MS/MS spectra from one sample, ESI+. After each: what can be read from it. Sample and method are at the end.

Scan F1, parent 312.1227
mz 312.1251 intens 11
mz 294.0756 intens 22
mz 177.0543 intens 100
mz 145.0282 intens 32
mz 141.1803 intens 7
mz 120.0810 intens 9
The ion is C18H18NO4+. It comes off at 2.9 min.
Peak formulas, by exact mass: 312.1251 C18H18NO4+ precursor; 177.0543 C10H9O3+ loss of C8H9NO; 145.0282 C9H5O2+ loss of C9H13NO2; 120.0810 C8H10N+ loss of C10H8O4

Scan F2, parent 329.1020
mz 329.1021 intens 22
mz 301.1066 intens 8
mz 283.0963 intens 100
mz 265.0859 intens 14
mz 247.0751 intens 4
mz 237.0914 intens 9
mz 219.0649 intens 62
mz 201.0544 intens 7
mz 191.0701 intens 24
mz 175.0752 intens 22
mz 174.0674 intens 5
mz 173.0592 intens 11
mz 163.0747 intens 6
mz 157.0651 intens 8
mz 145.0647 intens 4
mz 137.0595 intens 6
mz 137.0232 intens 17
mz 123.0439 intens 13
Likely formula C18H16O6 ([M+H]+, ion C18H17O6+). It comes off at 3.3 min.
Structure candidates for C18H16O6 [M+H]+, most likely first: O=C1OCC2C1Cc1cc(O)c(O)cc1C2c1ccc(O)c(O)c1: 10%; none of these: 90%
Peak formulas, by exact mass: 329.1021 C18H17O6+ precursor; 301.1066 C17H17O5+ loss of CO; 283.0963 C17H15O4+ loss of CH2O2; 265.0859 C17H13O3+ loss of CH2O2 + H2O; 247.0751 C17H11O2+ loss of CH6O4; 237.0914 C16H13O2+ loss of C2H4O4; 219.0649 C12H11O4+ loss of C6H6O2; 201.0544 C12H9O3+ loss of C6H8O3; 191.0701 C11H11O3+ loss of C7H6O3; 175.0752 C11H11O2+ loss of C7H6O4; 173.0592 C11H9O2+ loss of C7H8O4; 163.0747 C10H11O2+ loss of C8H6O4; 157.0651 C11H9O+ loss of C7H8O5; 145.0647 C10H9O+ loss of C8H8O5; 137.0595 C8H9O2+ loss of C10H8O4; 137.0232 C7H5O3+ loss of C11H12O3; 123.0439 C7H7O2+

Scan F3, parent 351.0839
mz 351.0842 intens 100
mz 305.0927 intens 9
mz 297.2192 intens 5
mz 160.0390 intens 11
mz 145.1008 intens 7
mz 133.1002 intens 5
Unassigned. It comes off at 3.3 min.

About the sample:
Source given for the study: environmental samples
MS platform: Q Exactive
Study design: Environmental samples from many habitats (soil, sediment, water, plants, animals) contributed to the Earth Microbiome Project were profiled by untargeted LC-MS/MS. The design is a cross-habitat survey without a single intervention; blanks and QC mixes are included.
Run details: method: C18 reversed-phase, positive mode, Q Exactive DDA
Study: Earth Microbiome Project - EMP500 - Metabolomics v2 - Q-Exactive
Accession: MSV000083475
